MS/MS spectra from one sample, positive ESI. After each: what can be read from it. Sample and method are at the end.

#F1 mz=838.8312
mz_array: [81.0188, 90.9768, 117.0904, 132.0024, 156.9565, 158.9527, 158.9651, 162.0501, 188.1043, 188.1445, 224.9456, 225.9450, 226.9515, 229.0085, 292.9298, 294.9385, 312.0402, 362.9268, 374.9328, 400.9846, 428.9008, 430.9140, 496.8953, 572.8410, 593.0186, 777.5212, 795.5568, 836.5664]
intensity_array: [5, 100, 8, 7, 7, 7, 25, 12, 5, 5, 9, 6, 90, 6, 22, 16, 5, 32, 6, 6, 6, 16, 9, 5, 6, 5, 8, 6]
No confident match or formula. Elutes at 1296 s.

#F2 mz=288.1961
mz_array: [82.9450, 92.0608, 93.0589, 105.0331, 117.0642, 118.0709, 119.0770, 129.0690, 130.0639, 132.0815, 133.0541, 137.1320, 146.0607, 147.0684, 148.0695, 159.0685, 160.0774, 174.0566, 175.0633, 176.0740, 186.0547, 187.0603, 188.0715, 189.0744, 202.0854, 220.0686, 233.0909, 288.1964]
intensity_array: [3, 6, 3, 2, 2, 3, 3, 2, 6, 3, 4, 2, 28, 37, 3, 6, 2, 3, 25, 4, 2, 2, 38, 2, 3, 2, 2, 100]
Composition C18H26NO2+; not identified further. Likely class: Quinolines and derivatives. Elutes at 1298 s.
Peak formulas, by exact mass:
105.0331: C7H5O+ loss of C11H21NO
132.0815: C9H10N+ loss of C9H16O2
137.1320: C10H17+ loss of C8H9NO2
146.0607: C9H8NO+ loss of C9H18O
147.0684: C9H9NO+•
159.0685: C10H9NO+•
175.0633: C10H9NO2+•
188.0715: C11H10NO2+ loss of C7H16
288.1964: C18H26NO2+ (precursor)

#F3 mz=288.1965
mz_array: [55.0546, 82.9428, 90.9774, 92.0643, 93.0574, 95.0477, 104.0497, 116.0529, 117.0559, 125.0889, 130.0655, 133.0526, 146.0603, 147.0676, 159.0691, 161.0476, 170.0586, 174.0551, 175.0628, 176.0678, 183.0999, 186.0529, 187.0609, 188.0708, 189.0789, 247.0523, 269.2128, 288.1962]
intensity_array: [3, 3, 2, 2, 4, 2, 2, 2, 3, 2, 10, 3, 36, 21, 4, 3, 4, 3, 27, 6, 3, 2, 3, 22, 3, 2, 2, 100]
Composition C18H26NO2+; not identified further. Likely class: Quinolines and derivatives. Elutes at 1298 s.
Peak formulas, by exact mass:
55.0546: C4H7+
93.0574: C6H7N+•
104.0497: C7H6N+ loss of C11H20O2
130.0655: C9H8N+ loss of C9H18O2
146.0603: C9H8NO+ loss of C9H18O
147.0676: C9H9NO+•
174.0551: C10H8NO2+ loss of C8H18
175.0628: C10H9NO2+•
188.0708: C11H10NO2+ loss of C7H16
288.1962: C18H26NO2+ (precursor)

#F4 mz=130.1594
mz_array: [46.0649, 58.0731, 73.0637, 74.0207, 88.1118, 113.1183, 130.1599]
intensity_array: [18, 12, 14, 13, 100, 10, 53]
Composition C8H20N+; not identified further. Likely class: Organonitrogen compounds. Elutes at 1299 s.
Peak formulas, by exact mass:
46.0649: C2H8N+ loss of C6H12
88.1118: C5H14N+ loss of C3H6
130.1599: C8H20N+ (precursor)

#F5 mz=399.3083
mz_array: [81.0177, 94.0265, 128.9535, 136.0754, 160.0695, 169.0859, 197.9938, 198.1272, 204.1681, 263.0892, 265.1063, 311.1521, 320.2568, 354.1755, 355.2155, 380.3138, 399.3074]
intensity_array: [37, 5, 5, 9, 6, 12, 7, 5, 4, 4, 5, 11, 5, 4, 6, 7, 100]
No annotation. Elutes at 1301 s.

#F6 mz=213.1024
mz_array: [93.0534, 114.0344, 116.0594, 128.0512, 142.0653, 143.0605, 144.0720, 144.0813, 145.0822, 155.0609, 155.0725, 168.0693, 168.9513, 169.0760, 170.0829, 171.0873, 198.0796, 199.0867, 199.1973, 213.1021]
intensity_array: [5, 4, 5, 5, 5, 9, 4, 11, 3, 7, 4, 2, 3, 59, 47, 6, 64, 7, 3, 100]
Level 2: Harmine | C13H12N2O | [M+H]+ | c1cnc(C)c2[nH]c3cc(OC)ccc3c12. Compound class: Alkaloids and derivatives / Harmala alkaloids. Elutes at 1302 s.
Peak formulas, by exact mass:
142.0653: C10H8N+ loss of C3H5NO
144.0813: C10H10N+ loss of C3H3NO
155.0609: C10H7N2+ loss of C3H6O
169.0760: C11H9N2+ loss of C2H4O
198.0796: C12H10N2O+•
213.1021: C13H13N2O+ (precursor)

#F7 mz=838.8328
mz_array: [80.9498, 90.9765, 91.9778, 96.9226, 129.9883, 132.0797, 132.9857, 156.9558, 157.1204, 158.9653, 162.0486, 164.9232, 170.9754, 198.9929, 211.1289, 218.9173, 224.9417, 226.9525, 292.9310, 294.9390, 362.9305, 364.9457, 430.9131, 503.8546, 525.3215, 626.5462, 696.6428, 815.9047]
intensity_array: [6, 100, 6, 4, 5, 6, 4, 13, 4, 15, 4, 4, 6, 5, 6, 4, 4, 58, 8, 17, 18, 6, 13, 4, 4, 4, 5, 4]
Not annotated. Elutes at 1304 s.

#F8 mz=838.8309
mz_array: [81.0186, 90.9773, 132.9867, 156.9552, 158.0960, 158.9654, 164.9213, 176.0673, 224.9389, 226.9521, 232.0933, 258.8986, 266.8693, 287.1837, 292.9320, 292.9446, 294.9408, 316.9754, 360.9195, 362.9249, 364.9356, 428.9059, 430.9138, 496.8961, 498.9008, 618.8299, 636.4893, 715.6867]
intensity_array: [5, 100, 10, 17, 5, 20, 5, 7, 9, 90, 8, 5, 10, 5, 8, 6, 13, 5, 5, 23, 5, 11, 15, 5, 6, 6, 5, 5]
Unassigned. Elutes at 1306 s.

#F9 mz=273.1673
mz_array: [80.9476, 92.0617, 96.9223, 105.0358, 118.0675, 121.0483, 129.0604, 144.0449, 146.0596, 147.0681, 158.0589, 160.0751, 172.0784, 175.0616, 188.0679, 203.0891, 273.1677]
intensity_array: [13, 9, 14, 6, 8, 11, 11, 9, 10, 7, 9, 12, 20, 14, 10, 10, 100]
Unknown. Elutes at 1306 s.

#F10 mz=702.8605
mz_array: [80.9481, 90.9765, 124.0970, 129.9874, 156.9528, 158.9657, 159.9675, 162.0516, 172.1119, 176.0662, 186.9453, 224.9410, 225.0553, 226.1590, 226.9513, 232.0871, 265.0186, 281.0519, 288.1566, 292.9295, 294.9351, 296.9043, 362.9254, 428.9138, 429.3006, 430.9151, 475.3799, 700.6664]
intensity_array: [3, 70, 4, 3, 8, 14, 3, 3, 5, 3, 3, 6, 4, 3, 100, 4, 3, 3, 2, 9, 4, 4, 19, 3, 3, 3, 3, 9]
Not annotated. Elutes at 1308 s.

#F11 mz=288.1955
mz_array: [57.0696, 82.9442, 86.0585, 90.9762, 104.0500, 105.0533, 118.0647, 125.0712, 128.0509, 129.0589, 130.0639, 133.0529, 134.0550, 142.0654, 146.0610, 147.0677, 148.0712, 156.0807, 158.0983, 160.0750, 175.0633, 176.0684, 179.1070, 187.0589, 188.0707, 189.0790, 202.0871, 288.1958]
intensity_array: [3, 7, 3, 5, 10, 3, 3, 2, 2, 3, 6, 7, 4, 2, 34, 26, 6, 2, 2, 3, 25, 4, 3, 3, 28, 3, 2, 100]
Composition C18H26NO2+; not identified further. Likely class: Quinolines and derivatives. Elutes at 1311 s.
Peak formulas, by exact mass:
57.0696: C4H9+
104.0500: C7H6N+ loss of C11H20O2
118.0647: C8H8N+ loss of C10H18O2
133.0529: C8H7NO+•
142.0654: C10H8N+ loss of C8H18O2
146.0610: C9H8NO+ loss of C9H18O
147.0677: C9H9NO+•
156.0807: C11H10N+ loss of C7H16O2
160.0750: C10H10NO+ loss of C8H16O
175.0633: C10H9NO2+•
179.1070: C11H15O2+ loss of C7H11N
188.0707: C11H10NO2+ loss of C7H16
202.0871: C12H12NO2+ loss of C6H14
288.1958: C18H26NO2+ (precursor)

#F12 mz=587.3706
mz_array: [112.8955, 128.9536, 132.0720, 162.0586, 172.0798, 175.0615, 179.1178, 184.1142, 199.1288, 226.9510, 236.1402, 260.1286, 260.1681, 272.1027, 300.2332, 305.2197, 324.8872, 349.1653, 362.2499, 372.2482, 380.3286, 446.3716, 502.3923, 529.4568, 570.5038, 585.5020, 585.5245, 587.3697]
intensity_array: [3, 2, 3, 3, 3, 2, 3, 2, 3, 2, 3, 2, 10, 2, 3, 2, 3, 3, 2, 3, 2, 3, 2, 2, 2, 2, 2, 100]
Unassigned. Elutes at 1311 s.

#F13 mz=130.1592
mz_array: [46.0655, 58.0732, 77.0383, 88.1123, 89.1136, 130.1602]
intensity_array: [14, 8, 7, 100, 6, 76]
Composition C8H20N+; not identified further. Likely class: Organonitrogen compounds. Elutes at 1312 s.
Peak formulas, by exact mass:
46.0655: C2H8N+ loss of C6H12
88.1123: C5H14N+ loss of C3H6
130.1602: C8H20N+ (precursor)

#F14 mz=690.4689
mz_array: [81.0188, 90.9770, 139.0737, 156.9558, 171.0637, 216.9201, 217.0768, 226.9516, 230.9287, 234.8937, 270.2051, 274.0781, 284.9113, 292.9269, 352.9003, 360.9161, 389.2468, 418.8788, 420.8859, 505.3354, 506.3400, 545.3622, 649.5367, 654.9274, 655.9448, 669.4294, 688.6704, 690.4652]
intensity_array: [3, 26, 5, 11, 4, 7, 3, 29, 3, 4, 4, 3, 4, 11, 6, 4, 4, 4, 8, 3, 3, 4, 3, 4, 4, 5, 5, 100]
No annotation. Elutes at 1313 s.

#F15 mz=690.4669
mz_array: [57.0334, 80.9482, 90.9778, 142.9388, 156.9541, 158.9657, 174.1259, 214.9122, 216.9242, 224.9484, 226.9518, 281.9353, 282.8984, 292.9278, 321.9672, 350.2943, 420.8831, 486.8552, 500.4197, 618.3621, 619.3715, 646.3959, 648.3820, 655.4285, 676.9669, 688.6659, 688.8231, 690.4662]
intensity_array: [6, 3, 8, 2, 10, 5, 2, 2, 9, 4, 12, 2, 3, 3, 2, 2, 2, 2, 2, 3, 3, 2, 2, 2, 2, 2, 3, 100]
Unassigned. Elutes at 1315 s.

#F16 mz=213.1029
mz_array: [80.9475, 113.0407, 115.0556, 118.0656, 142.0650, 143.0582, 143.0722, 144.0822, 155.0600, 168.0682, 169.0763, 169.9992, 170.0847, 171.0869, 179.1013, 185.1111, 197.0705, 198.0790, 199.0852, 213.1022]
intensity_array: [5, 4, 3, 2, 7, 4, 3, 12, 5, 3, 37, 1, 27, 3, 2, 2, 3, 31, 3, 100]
[M+H]+ of Harmine (C13H12N2O); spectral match. COc1ccc2c(c1)[nH]c1c(C)nccc12. Elutes at 1318 s.
Peak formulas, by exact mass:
118.0656: C8H8N+ loss of C5H5NO
142.0650: C10H8N+ loss of C3H5NO
155.0600: C10H7N2+ loss of C3H6O
169.0763: C11H9N2+ loss of C2H4O
170.0847: C11H10N2+•
198.0790: C12H10N2O+•
213.1022: C13H13N2O+ (precursor)

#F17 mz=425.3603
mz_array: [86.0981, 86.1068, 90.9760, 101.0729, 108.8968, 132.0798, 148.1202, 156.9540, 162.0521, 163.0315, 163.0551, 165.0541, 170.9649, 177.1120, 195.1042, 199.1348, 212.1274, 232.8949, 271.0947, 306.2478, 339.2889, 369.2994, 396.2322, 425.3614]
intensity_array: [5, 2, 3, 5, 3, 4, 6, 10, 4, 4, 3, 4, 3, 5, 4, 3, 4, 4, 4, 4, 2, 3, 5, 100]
Not annotated. Elutes at 1324 s.

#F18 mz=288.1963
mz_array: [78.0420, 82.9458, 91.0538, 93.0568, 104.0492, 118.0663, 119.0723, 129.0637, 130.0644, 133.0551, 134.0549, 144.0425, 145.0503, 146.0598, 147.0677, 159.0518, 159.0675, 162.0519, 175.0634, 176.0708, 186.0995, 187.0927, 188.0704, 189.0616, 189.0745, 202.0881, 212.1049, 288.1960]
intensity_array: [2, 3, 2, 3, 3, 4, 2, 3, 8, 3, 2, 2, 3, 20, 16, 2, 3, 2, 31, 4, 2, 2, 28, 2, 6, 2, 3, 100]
Composition C18H26NO2+; not identified further. Likely class: Quinolines and derivatives. Elutes at 1324 s.
Peak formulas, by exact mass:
91.0538: C7H7+ loss of C11H19NO2
104.0492: C7H6N+ loss of C11H20O2
130.0644: C9H8N+ loss of C9H18O2
146.0598: C9H8NO+ loss of C9H18O
147.0677: C9H9NO+•
175.0634: C10H9NO2+•
176.0708: C10H10NO2+ loss of C8H16
188.0704: C11H10NO2+ loss of C7H16
288.1960: C18H26NO2+ (precursor)

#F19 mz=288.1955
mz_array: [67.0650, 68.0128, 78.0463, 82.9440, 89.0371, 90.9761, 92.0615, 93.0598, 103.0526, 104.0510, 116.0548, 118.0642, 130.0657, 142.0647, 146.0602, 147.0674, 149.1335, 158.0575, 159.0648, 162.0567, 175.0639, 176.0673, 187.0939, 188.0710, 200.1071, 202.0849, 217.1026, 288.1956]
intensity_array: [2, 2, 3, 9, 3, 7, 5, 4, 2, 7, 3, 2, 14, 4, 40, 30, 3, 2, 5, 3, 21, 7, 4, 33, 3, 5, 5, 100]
Composition C18H26NO2+; not identified further. Likely class: Quinolines and derivatives. Elutes at 1325 s.
Peak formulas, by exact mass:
68.0128: C3H2NO+
92.0615: C7H8+•
130.0657: C9H8N+ loss of C9H18O2
142.0647: C10H8N+ loss of C8H18O2
146.0602: C9H8NO+ loss of C9H18O
147.0674: C9H9NO+•
149.1335: C11H17+ loss of C7H9NO2
175.0639: C10H9NO2+•
188.0710: C11H10NO2+ loss of C7H16
200.1071: C13H14NO+ loss of C5H12O
288.1956: C18H26NO2+ (precursor)

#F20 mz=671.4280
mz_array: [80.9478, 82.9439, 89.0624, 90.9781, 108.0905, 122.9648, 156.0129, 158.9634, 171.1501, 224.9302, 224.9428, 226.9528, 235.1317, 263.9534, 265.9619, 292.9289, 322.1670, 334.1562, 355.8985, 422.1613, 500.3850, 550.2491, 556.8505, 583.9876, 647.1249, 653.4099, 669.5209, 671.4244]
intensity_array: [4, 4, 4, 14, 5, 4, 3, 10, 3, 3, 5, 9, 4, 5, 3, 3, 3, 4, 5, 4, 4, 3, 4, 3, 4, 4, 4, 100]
No confident match or formula. Elutes at 1325 s.

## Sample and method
Source: Pseudomonas aeruginosa
Instrument: timsTOF Pro
Time: grown to OD600 about 2
Extract: methanol
Method: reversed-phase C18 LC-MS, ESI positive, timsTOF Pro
Material: bacterial cell pellet
Medium: LB medium
Strain: isolate MHH16563
Study: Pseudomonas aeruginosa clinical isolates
